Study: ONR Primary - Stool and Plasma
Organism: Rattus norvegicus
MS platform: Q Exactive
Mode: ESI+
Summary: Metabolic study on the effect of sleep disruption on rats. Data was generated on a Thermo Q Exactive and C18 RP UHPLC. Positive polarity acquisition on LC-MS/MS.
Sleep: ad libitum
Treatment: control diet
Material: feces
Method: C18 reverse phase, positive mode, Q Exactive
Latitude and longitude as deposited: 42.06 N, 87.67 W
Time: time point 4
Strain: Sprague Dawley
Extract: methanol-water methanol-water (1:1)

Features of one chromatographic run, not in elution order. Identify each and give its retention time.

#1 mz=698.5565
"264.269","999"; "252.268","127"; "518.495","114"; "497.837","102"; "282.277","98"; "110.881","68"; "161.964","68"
[M+H]+ of HexCer 18:1;O2/16:1, C40H75NO8 (rule-based lipid annotation). Retention time: 9.42 min.
Fragment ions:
- 252.268: C17H34N+
- 264.269: C18H34N+
- 518.495: C34H64NO2+ (loss of C6H12O6)

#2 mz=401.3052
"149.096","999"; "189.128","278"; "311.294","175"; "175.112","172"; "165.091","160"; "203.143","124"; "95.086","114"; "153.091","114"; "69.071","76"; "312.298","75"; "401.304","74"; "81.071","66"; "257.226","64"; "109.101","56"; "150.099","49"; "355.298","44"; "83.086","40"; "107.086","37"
Best ion formula, uncertain: C26H41O3+. Retention time: 7.62 min.
Fragment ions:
- 69.071: C5H9+
- 81.071: C6H9+
- 83.086: C6H11+
- 95.086: C7H11+
- 109.101: C8H13+
- 149.096: C10H13O+
- 153.091: C9H13O2+
- 165.091: C10H13O2+
- 175.112: C12H15O+
- 189.128: C13H17O+
- 203.143: C14H19O+ (loss of C12H22O2)
- 257.226: C19H29+ (loss of C7H12O3)
- 401.304: precursor

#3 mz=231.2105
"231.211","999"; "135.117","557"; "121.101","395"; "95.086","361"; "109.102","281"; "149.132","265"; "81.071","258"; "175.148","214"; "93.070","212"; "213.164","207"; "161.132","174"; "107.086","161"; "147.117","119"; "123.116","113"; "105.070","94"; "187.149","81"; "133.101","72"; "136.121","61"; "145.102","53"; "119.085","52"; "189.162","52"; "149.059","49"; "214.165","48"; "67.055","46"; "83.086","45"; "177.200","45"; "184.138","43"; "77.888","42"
Ion formula C17H27+; adduct and structure open. Retention time: 6.72 min.
Candidates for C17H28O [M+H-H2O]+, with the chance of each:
- 0.11 OC1(C2CCC3CCCCC3C2)C2CCCCC21
- 0.05 8-(cyclohepten-1-yl)spiro[4.5]decan-8-ol, OC1(C2=CCCCCC2)CCC2(CCCC2)CC1
- 0.04 di(cycloocten-1-yl)methanol, OC(C1=CCCCCCC1)C1=CCCCCCC1
- 0.80 not listed
Fragment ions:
- 67.055: C5H7+ (loss of C12H20)
- 81.071: C6H9+ (loss of C11H18)
- 83.086: C6H11+ (loss of C11H16)
- 93.070: C7H9+ (loss of C10H18)
- 95.086: C7H11+ (loss of C10H16)
- 105.070: C8H9+ (loss of C9H18)
- 107.086: C8H11+ (loss of C9H16)
- 109.102: C8H13+ (loss of C9H14)
- 119.085: C9H11+ (loss of C8H16)
- 121.101: C9H13+ (loss of C8H14)
- 123.116: C9H15+ (loss of C8H12)
- 133.101: C10H13+ (loss of C7H14)
- 135.117: C10H15+ (loss of C7H12)
- 145.102: C11H13+ (loss of C6H14)
- 147.117: C11H15+ (loss of C6H12)
- 149.132: C11H17+ (loss of C6H10)
- 161.132: C12H17+ (loss of C5H10)
- 175.148: C13H19+ (loss of C4H8)
- 187.149: C14H19+ (loss of C3H8)
- 231.211: precursor

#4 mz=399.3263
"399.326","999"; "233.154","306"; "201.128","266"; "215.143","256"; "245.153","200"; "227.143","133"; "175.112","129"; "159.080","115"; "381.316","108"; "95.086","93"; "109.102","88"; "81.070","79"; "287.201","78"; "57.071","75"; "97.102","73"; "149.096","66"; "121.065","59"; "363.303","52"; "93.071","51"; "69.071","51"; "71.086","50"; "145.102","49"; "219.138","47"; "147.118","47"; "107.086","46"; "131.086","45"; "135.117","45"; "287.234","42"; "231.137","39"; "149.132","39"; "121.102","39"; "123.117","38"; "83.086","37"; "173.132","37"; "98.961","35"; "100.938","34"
Best ion formula, uncertain: C27H43O2+. Retention time: 7.40 min.
Fragment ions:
- 57.071: C4H9+
- 69.071: C5H9+
- 71.086: C5H11+
- 81.070: C6H9+
- 83.086: C6H11+
- 93.071: C7H9+
- 95.086: C7H11+
- 97.102: C7H13+
- 107.086: C8H11+
- 109.102: C8H13+
- 121.065: C8H9O+
- 121.102: C9H13+
- 123.117: C9H15+
- 131.086: C10H11+
- 135.117: C10H15+
- 145.102: C11H13+
- 147.118: C11H15+
- 149.096: C10H13O+
- 149.132: C11H17+
- 159.080: C11H11O+
- 173.132: C13H17+
- 175.112: C12H15O+
- 201.128: C14H17O+ (loss of C13H26O)
- 215.143: C15H19O+ (loss of C12H24O)
- 219.138: C14H19O2+ (loss of C13H24)
- 227.143: C16H19O+ (loss of C11H24O)
- 231.137: C15H19O2+ (loss of C12H24)
- 233.154: C15H21O2+ (loss of C12H22)
- 245.153: C16H21O2+ (loss of C11H22)
- 287.201: C19H27O2+ (loss of C8H16)
- 381.316: C27H41O+ (loss of H2O)
- 399.326: precursor

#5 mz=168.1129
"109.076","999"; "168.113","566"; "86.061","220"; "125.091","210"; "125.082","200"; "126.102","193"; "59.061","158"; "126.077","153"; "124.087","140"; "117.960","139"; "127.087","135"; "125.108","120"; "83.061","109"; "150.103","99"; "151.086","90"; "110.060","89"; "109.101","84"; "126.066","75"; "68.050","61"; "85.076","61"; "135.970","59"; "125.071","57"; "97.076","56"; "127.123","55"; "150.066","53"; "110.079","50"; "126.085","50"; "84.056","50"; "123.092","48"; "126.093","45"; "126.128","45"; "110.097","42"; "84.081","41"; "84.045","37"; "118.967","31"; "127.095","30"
Ion C8H14N3O+, likely [M+H]+ of C8H13N3O; structure open. Retention time: 11.81 min.
Fragment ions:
- 59.061: C2H7N2+ (loss of C6H7NO)
- 68.050: C4H6N+ (loss of C4H8N2O)
- 83.061: C4H7N2+ (loss of C4H7NO)
- 84.056: C3H6N3+ (loss of C5H8O)
- 84.081: C5H10N+ (loss of C3H4N2O)
- 85.076: C4H9N2+ (loss of C4H5NO)
- 86.061: C4H8NO+ (loss of C4H6N2)
- 97.076: C5H9N2+ (loss of C3H5NO)
- 109.076: C6H9N2+ (loss of C2H5NO)
- 110.060: C6H8NO+ (loss of C2H6N2)
- 110.097: C7H12N+ (loss of CH2N2O)
- 123.092: C7H11N2+ (loss of CH3NO)
- 124.087: C6H10N3+ (loss of C2H4O)
- 125.071: C6H9N2O+ (loss of C2H5N)
- 125.108: C7H13N2+ (loss of HNCO)
- 126.066: C5H8N3O+ (loss of C3H6)
- 126.102: C6H12N3+ (loss of C2H2O)
- 127.087: C6H11N2O+ (loss of C2H3N)
- 150.103: C8H12N3+ (loss of H2O)
- 151.086: C8H11N2O+ (loss of NH3)
- 168.113: precursor

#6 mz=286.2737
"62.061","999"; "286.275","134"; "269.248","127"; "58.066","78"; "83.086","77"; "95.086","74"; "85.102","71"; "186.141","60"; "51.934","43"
Fragments are those of a N-acylethanolamine. Mass fits NAE 15:0, C17H35NO2, as [M+H]+. Retention time: 6.75 min.
Fragment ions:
- 58.066: C3H8N+
- 62.061: C2H8NO+
- 83.086: C6H11+
- 85.102: C6H13+
- 95.086: C7H11+ (loss of C10H25NO2)
- 269.248: C17H33O2+ (loss of NH3)
- 286.275: precursor

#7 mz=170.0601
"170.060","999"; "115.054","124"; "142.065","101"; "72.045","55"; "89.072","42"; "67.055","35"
Ion formula C11H8NO+; adduct and structure open. Retention time: 6.53 min.
Candidates, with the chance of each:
- 0.30 Indoleacrylic acid, O=C(O)C=Cc1c[nH]c2ccccc12 as [M+H-H2O]+
- 0.03 3-amino-2-naphthoic acid, Nc1cc2ccccc2cc1C(=O)O as [M+H-H2O]+
- 0.03 3H-cyclopenta[e]indol-8-one, O=C1C=Cc2ccc3[nH]ccc3c21 as [M+H]+
- 0.64 not listed
Fragment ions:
- 115.054: C9H7+ (loss of C2HNO)
- 142.065: C10H8N+ (loss of CO)
- 170.060: precursor

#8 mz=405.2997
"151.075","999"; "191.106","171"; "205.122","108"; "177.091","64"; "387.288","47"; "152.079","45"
Ion formula C25H41O4+; adduct and structure open. Class: Prenol lipids. Retention time: 7.34 min.
Fragment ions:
- 151.075: C9H11O2+
- 177.091: C11H13O2+
- 191.106: C12H15O2+
- 205.122: C13H17O2+

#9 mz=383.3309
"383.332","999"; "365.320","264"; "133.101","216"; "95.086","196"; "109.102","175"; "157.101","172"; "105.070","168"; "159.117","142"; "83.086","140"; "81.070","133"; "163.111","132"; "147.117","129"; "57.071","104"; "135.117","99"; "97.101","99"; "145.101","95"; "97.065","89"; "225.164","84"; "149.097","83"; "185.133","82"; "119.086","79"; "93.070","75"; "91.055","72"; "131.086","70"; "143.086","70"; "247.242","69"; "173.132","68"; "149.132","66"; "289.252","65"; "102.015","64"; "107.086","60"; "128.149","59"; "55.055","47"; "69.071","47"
Ion formula C27H43O+; adduct and structure open. Class: Steroids and steroid derivatives. Retention time: 8.38 min.
Fragment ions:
- 55.055: C4H7+
- 57.071: C4H9+
- 69.071: C5H9+
- 81.070: C6H9+
- 83.086: C6H11+
- 91.055: C7H7+
- 93.070: C7H9+
- 95.086: C7H11+
- 97.065: C6H9O+
- 97.101: C7H13+
- 105.070: C8H9+
- 107.086: C8H11+
- 109.102: C8H13+
- 119.086: C9H11+
- 131.086: C10H11+
- 133.101: C10H13+
- 135.117: C10H15+
- 143.086: C11H11+
- 145.101: C11H13+
- 147.117: C11H15+
- 149.097: C10H13O+
- 149.132: C11H17+
- 157.101: C12H13+
- 159.117: C12H15+
- 163.111: C11H15O+
- 173.132: C13H17+
- 185.133: C14H17+ (loss of C13H26O)
- 225.164: C17H21+ (loss of C10H22O)
- 247.242: C18H31+ (loss of C9H12O)
- 365.320: C27H41+ (loss of H2O)
- 383.332: precursor

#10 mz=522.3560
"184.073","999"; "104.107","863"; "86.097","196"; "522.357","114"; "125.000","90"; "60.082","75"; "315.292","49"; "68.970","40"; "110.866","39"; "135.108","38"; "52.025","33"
Level 3: LPC 18:1 | C26H52NO7P | [M+H]+. Double-bond position and branching are not determined. Retention time: 6.40 min.
Fragment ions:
- 60.082: C3H10N+
- 86.097: C5H12N+
- 104.107: C5H14NO+
- 125.000: C2H6O4P+
- 184.073: C5H15NO4P+
- 522.357: precursor

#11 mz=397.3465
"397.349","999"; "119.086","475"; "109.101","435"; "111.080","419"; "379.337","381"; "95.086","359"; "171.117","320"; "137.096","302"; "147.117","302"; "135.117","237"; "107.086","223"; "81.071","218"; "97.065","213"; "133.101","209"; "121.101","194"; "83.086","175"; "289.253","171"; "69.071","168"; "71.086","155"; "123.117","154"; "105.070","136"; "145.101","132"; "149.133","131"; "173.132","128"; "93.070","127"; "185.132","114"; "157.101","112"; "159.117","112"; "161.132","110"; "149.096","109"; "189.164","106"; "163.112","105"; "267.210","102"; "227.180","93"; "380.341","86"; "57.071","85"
Ion formula C28H45O+; adduct and structure open. Class: Steroids and steroid derivatives. Retention time: 7.66 min.
Fragment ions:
- 57.071: C4H9+
- 69.071: C5H9+
- 71.086: C5H11+
- 81.071: C6H9+
- 83.086: C6H11+
- 93.070: C7H9+
- 95.086: C7H11+
- 97.065: C6H9O+
- 105.070: C8H9+
- 107.086: C8H11+
- 109.101: C8H13+
- 111.080: C7H11O+
- 119.086: C9H11+
- 121.101: C9H13+
- 123.117: C9H15+
- 133.101: C10H13+
- 135.117: C10H15+
- 137.096: C9H13O+
- 145.101: C11H13+
- 147.117: C11H15+
- 149.096: C10H13O+
- 149.133: C11H17+
- 157.101: C12H13+
- 159.117: C12H15+
- 161.132: C12H17+
- 163.112: C11H15O+
- 171.117: C13H15+
- 173.132: C13H17+
- 185.132: C14H17+
- 189.164: C14H21+
- 227.180: C17H23+ (loss of C11H22O)
- 289.253: C20H33O+ (loss of C8H12)
- 379.337: C28H43+ (loss of H2O)
- 397.349: precursor

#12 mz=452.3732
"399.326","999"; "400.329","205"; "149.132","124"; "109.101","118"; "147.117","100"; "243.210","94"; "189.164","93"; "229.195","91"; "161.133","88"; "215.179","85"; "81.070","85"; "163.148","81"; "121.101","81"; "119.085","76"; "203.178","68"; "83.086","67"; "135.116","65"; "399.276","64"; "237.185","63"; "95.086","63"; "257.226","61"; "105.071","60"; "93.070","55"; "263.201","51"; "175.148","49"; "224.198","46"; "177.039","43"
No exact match. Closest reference: ChenoDeoxyCholic acid, CC(CCC(=O)O)C1CCC2C3C(O)CC4CC(O)CCC4(C)C3CCC12C ([M+NH4]+ 410.3265), shifted by +42.0470 (+C3H6). So [M+NH4]+ of C27H46O4. The link is tentative. Retention time: 6.76 min.
Fragment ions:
- 81.070: C6H9+
- 83.086: C6H11+
- 93.070: C7H9+
- 95.086: C7H11+
- 105.071: C8H9+
- 109.101: C8H13+
- 119.085: C9H11+
- 121.101: C9H13+
- 135.116: C10H15+
- 147.117: C11H15+
- 149.132: C11H17+
- 161.133: C12H17+
- 163.148: C12H19+
- 175.148: C13H19+
- 189.164: C14H21+
- 215.179: C16H23+
- 229.195: C17H25+
- 237.185: C15H25O2+
- 243.210: C18H27+
- 263.201: C17H27O2+ (loss of C10H23NO2)
- 399.326: C27H43O2+ (loss of 2 H2O + NH3)

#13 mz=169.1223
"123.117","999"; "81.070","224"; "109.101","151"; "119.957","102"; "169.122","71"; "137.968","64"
Ion C10H17O2+, likely [M+H]+ of C10H16O2; structure open. Retention time: 7.91 min.
Candidates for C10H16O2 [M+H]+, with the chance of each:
- 0.41 Geranic acid, CC(C)=CCCC(C)=CC(=O)O
- 0.59 not listed
Fragment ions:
- 81.070: C6H9+ (loss of C4H8O2)
- 109.101: C8H13+ (loss of C2H4O2)
- 123.117: C9H15+ (loss of CH2O2)
- 169.122: precursor

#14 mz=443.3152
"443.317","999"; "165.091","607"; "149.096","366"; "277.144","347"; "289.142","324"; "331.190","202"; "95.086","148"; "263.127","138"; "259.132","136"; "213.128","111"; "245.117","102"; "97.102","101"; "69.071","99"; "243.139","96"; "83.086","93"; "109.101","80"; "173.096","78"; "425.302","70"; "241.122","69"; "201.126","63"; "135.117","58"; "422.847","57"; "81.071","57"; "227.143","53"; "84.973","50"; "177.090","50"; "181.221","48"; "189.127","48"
Ion formula C28H43O4+; adduct and structure open. Retention time: 6.68 min.
Fragment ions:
- 69.071: C5H9+
- 81.071: C6H9+
- 83.086: C6H11+
- 95.086: C7H11+
- 97.102: C7H13+
- 109.101: C8H13+
- 135.117: C10H15+
- 149.096: C10H13O+
- 165.091: C10H13O2+
- 173.096: C12H13O+
- 189.127: C13H17O+
- 213.128: C15H17O+
- 227.143: C16H19O+
- 241.122: C16H17O2+
- 243.139: C16H19O2+
- 245.117: C15H17O3+ (loss of C13H26O)
- 263.127: C15H19O4+ (loss of C13H24)
- 277.144: C16H21O4+ (loss of C12H22)
- 331.190: C20H27O4+ (loss of C8H16)
- 443.317: precursor

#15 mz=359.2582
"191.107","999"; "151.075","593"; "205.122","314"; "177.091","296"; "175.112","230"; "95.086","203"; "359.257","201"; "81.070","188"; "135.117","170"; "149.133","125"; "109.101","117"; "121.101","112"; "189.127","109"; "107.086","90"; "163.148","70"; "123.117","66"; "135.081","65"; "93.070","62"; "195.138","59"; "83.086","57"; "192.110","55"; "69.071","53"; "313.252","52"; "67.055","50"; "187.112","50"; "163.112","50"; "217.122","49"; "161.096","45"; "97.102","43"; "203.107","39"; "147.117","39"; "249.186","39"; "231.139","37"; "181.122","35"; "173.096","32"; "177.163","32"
Ion formula C23H35O3+; adduct and structure open. Retention time: 6.80 min.
Fragment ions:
- 67.055: C5H7+
- 69.071: C5H9+
- 81.070: C6H9+
- 83.086: C6H11+
- 93.070: C7H9+
- 95.086: C7H11+
- 97.102: C7H13+
- 107.086: C8H11+
- 109.101: C8H13+
- 121.101: C9H13+
- 123.117: C9H15+
- 135.081: C9H11O+
- 135.117: C10H15+
- 149.133: C11H17+
- 151.075: C9H11O2+
- 161.096: C11H13O+ (loss of C12H22O2)
- 163.112: C11H15O+ (loss of C12H20O2)
- 163.148: C12H19+ (loss of C11H16O3)
- 175.112: C12H15O+ (loss of C11H20O2)
- 177.091: C11H13O2+ (loss of C12H22O)
- 187.112: C13H15O+ (loss of C10H20O2)
- 189.127: C13H17O+ (loss of C10H18O2)
- 191.107: C12H15O2+ (loss of C11H20O)
- 195.138: C12H19O2+ (loss of C11H16O)
- 205.122: C13H17O2+ (loss of C10H18O)
- 217.122: C14H17O2+ (loss of C9H18O)
- 313.252: C22H33O+ (loss of CH2O2)
- 359.257: precursor

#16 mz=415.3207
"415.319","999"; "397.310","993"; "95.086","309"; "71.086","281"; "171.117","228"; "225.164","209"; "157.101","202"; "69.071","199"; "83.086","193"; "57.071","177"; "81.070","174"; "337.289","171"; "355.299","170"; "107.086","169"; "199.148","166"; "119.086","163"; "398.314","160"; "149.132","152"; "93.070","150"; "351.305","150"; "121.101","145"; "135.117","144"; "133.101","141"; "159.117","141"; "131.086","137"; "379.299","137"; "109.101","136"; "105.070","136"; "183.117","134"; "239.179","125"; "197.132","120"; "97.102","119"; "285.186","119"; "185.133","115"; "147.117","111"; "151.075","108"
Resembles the [M+H-H2O]+ spectrum of cholestan-6-oxo-3,5-diol (LMST01010126) (CC(C)CCCC(C)C1CCC2C3CC(=O)C4(O)CC(O)CCC4(C)C3CCC12C, m/z 401.3414); the precursor differs by +O -H2. Ion formula C27H43O3+. The formula is firmer than the structure. Retention time: 6.96 min.
Fragment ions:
- 57.071: C4H9+
- 69.071: C5H9+
- 71.086: C5H11+
- 81.070: C6H9+
- 83.086: C6H11+
- 93.070: C7H9+
- 95.086: C7H11+
- 97.102: C7H13+
- 105.070: C8H9+
- 107.086: C8H11+
- 109.101: C8H13+
- 119.086: C9H11+
- 121.101: C9H13+
- 131.086: C10H11+
- 133.101: C10H13+
- 135.117: C10H15+
- 147.117: C11H15+
- 149.132: C11H17+
- 157.101: C12H13+
- 159.117: C12H15+
- 171.117: C13H15+
- 185.133: C14H17+
- 199.148: C15H19+
- 225.164: C17H21+ (loss of C10H22O3)
- 397.310: C27H41O2+ (loss of H2O)
- 415.319: precursor

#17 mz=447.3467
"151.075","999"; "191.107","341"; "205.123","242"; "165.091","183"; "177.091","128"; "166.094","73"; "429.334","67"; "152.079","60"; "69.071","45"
Ion formula C28H47O4+; adduct and structure open. Class: Prenol lipids. Retention time: 8.18 min.
Fragment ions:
- 69.071: C5H9+
- 151.075: C9H11O2+
- 165.091: C10H13O2+
- 177.091: C11H13O2+
- 191.107: C12H15O2+
- 205.123: C13H17O2+

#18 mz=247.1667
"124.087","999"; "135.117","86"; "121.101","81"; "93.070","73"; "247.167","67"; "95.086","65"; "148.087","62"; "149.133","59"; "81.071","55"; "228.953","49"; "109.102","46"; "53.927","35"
Ion formula C12H19N6+; adduct and structure open. Retention time: 6.88 min.
Fragment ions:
- 81.071: C6H9+ (loss of C6H10N6)
- 93.070: C7H9+ (loss of C5H10N6)
- 95.086: C7H11+ (loss of C5H8N6)
- 124.087: C6H10N3+ (loss of C6H9N3)
- 148.087: C8H10N3+ (loss of C4H9N3)
- 247.167: precursor

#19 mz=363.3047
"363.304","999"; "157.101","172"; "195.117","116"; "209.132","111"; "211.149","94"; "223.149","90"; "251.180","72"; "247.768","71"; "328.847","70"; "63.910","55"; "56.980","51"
Ion formula C27H39+; adduct and structure open. Retention time: 6.82 min.
Fragment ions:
- 157.101: C12H13+
- 195.117: C15H15+ (loss of C12H24)
- 209.132: C16H17+ (loss of C11H22)
- 211.149: C16H19+ (loss of C11H20)
- 223.149: C17H19+ (loss of C10H20)
- 251.180: C19H23+ (loss of C8H16)
- 363.304: precursor
